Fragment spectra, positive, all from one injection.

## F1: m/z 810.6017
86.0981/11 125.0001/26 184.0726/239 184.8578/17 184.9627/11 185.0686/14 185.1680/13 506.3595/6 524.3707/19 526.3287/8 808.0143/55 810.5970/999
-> [M+H]+ of PC 38:4, C46H84NO8P (rule-based lipid annotation). Retention 6.8 min.
Peak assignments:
  125.0001: C2H6O4P+
  184.0726: C5H15NO4P+
  524.3707: C26H55NO7P+
  810.5970: precursor

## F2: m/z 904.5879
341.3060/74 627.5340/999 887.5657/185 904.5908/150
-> C47H87NO13P+; most likely C47H83O13P as [M+NH4]+. No structure assigned. Likely class: Glycerophospholipids. Retention 5.9 min.
Peak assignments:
  341.3060: C21H41O3+
  627.5340: C41H71O4+
  887.5657: C47H84O13P+ (NH3 lost)
  904.5908: precursor

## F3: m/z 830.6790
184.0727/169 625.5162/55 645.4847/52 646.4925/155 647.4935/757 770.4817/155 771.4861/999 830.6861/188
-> Unassigned. Retention 6.0 min.

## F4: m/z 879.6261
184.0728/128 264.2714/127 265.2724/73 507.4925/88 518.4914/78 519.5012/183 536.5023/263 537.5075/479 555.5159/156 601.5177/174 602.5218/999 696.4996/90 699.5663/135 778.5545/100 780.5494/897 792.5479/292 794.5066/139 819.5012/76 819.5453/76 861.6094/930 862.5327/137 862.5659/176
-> Unknown. Retention 5.6 min.

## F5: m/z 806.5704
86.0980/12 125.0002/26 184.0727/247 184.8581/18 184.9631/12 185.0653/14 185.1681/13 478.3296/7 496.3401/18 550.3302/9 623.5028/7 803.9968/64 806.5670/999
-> Lipid: PC 38:6 (C46H80NO8P, [M+H]+). Retention 6.1 min.
Peak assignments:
  125.0002: C2H6O4P+
  184.0727: C5H15NO4P+
  806.5670: precursor

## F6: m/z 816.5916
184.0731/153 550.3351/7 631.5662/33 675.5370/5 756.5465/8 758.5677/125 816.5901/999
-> ether phosphatidylcholine; PC O-40:8; C48H82NO7P; [M+H]+. Retention 6.5 min.
Peak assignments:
  184.0731: C5H15NO4P+
  631.5662: C41H75O4+
  816.5901: precursor

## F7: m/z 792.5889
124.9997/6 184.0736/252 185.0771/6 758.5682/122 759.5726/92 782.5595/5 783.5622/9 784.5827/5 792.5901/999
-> ether phosphatidylcholine; PC O-38:6; C46H82NO7P; [M+H]+. Retention 6.2 min.
Peak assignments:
  184.0736: C5H15NO4P+
  792.5901: precursor

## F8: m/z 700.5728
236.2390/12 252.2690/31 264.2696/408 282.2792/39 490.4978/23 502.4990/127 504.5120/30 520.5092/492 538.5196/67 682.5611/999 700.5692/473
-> [M+H]+ of HexCer 18:1;O2/16:0, C40H77NO8 (rule-based lipid annotation). Retention 6.1 min.
Peak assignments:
  264.2696: C18H34N+
  502.4990: C34H64NO+
  520.5092: C34H66NO2+
  538.5196: C34H68NO3+
  682.5611: C40H76NO7+ (H2O lost)
  700.5692: precursor

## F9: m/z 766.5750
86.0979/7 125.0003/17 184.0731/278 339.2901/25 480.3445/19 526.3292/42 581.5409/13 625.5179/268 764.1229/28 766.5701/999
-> Lipid: PC O-36:5 (C44H80NO7P, [M+H]+). Retention 6.4 min.
Peak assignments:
  125.0003: C2H6O4P+
  184.0731: C5H15NO4P+
  339.2901: C21H39O3+
  480.3445: C24H51NO6P+
  526.3292: C28H49NO6P+
  766.5701: precursor

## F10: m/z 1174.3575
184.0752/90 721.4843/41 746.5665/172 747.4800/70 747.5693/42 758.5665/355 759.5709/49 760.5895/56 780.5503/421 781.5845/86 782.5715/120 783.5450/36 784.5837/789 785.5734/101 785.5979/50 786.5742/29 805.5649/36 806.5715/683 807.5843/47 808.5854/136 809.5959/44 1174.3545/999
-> Unknown. Retention 6.3 min.

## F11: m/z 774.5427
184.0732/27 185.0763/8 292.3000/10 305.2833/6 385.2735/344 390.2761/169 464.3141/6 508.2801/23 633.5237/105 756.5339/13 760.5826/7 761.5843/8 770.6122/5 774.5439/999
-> The ion is C45H77NO7P+. Likely class: Glycerophospholipids. Retention 6.7 min.
Peak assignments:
  184.0732: C5H15NO4P+
  390.2761: C20H41NO4P+
  508.2801: C27H43NO6P+
  633.5237: C43H69O3+
  774.5439: precursor

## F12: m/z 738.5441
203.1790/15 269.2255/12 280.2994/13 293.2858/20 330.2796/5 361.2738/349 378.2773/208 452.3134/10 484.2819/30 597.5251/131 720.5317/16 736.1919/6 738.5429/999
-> C42H77NO7P+; most likely C42H76NO7P as [M+H]+. No structure assigned. Likely class: Glycerophospholipids. Retention 6.9 min.
Peak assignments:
  203.1790: C15H23+
  293.2858: C20H37O+
  361.2738: C23H37O3+
  484.2819: C25H43NO6P+
  597.5251: C40H69O3+
  720.5317: C42H75NO6P+ (H2O lost)
  738.5429: precursor

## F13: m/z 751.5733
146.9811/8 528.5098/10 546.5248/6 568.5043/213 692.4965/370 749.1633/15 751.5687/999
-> [M+Na]+ of SM 36:2;O2, C41H81N2O6P. Retention 6.0 min.
Peak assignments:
  692.4965: C38H72NNaO6P+ (C3H9N lost)
  751.5687: precursor

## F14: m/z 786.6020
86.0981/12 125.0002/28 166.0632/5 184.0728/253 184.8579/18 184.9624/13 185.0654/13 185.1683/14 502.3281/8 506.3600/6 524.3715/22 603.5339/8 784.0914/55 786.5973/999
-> Lipid: PC 36:2 (C44H84NO8P, [M+H]+). Only the total of carbons and double bonds is known. Retention 6.8 min.
Peak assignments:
  125.0002: C2H6O4P+
  184.0728: C5H15NO4P+
  524.3715: C26H55NO7P+
  786.5973: precursor

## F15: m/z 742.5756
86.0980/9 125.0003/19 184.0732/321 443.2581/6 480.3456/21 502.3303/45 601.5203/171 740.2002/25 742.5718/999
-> Lipid: PC O-34:3 (C42H80NO7P, [M+H]+). Retention 6.5 min.
Peak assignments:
  125.0003: C2H6O4P+
  184.0732: C5H15NO4P+
  480.3456: C24H51NO6P+
  502.3303: C26H49NO6P+
  601.5203: C39H69O4+
  742.5718: precursor

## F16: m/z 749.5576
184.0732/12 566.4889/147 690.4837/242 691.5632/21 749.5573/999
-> C41H79N2NaO6P+; most likely C41H79N2O6P as [M+Na]+. No structure assigned. Likely class: Sphingolipids. Retention 5.5 min.
Peak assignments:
  690.4837: C38H70NNaO6P+ (C3H9N lost)
  749.5573: precursor

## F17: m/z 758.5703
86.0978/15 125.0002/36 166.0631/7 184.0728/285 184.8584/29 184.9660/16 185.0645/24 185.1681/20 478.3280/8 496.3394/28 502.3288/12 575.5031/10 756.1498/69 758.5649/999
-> Level 3: PC 34:2 | C42H80NO8P | [M+H]+. Retention 6.1 min.
Peak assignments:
  125.0002: C2H6O4P+
  184.0728: C5H15NO4P+
  496.3394: C24H51NO7P+
  502.3288: C26H49NO6P+
  758.5649: precursor

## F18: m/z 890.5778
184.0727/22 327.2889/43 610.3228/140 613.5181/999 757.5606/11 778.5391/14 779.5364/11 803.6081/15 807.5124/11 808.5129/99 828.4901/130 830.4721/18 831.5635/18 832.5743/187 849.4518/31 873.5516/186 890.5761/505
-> Fragments are those of a phosphatidylinositol. Mass fits PI 37:4, C46H81O13P, as [M+NH4]+. Sum composition; the individual chains are not resolved. Retention 5.6 min.
Peak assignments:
  327.2889: C20H39O3+
  613.5181: C40H69O4+
  808.5129: C44H75NO10P+ (C2H10O3 lost)
  873.5516: C46H82O13P+ (NH3 lost)
  890.5761: precursor

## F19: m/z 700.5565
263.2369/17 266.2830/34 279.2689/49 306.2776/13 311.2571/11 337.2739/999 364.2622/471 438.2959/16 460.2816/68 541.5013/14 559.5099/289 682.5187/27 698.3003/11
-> Not annotated. Retention 6.6 min.

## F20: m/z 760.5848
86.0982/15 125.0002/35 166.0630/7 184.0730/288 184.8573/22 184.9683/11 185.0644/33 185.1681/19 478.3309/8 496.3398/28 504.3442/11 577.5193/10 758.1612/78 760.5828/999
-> phosphatidylcholine; PC 34:1; C42H82NO8P; [M+H]+. Retention 6.6 min.
Peak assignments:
  125.0002: C2H6O4P+
  184.0730: C5H15NO4P+
  496.3398: C24H51NO7P+
  760.5828: precursor

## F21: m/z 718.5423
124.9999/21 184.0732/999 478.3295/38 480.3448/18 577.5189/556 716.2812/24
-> The ion is C39H77NO8P+. Likely class: Glycerophospholipids. Retention 6.8 min.
Peak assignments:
  184.0732: C5H15NO4P+
  577.5189: C37H69O4+

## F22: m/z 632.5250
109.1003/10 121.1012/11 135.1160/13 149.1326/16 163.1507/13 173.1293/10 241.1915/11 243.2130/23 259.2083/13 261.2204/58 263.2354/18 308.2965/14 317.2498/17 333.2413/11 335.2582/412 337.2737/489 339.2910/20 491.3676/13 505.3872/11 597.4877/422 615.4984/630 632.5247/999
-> diacylglycerol; DG 18:2_18:3; C39H66O5; [M+NH4]+. Double-bond positions are not determined. Retention 6.9 min.
Peak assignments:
  261.2204: C18H29O+
  335.2582: C21H35O3+
  337.2737: C21H37O3+
  597.4877: C39H65O4+ (H2O + NH3 lost)
  615.4984: C39H67O5+ (NH3 lost)
  632.5247: precursor

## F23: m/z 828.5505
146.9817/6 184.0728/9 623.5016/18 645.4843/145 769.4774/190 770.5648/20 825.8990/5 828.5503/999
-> C46H80NNaO8P+; most likely C46H80NO8P as [M+Na]+. No structure assigned. Likely class: Glycerophospholipids. Retention 6.1 min.
Peak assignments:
  769.4774: C43H71NaO8P+ (C3H9N lost)
  828.5503: precursor

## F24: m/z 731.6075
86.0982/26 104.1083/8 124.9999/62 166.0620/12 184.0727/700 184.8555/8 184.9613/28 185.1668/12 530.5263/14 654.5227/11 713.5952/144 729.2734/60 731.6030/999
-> Lipid: SM 36:1;O2 (C41H83N2O6P, [M+H]+). Retention 6.5 min.
Peak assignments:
  124.9999: C2H6O4P+
  184.0727: C5H15NO4P+
  713.5952: C41H82N2O5P+ (H2O lost)
  731.6030: precursor

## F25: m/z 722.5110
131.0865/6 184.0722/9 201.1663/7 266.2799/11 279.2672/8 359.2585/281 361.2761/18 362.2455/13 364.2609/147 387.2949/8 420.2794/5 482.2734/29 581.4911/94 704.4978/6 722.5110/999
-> C41H73NO7P+; most likely C41H72NO7P as [M+H]+. No structure assigned. Likely class: Glycerophospholipids. Retention 6.3 min.
Peak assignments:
  359.2585: C23H35O3+
  362.2455: C18H37NO4P+
  364.2609: C18H39NO4P+
  722.5110: precursor

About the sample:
Organism or sample type: Homo sapiens
Study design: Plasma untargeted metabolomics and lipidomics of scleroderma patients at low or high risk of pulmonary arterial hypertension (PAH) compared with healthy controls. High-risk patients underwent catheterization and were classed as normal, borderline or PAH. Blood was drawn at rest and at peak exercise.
This injection: method: reversed-phase LC-MS, positive mode, QTOF; treatment: rest; material: plasma; clinical group: scleroderma with PAH
Dataset: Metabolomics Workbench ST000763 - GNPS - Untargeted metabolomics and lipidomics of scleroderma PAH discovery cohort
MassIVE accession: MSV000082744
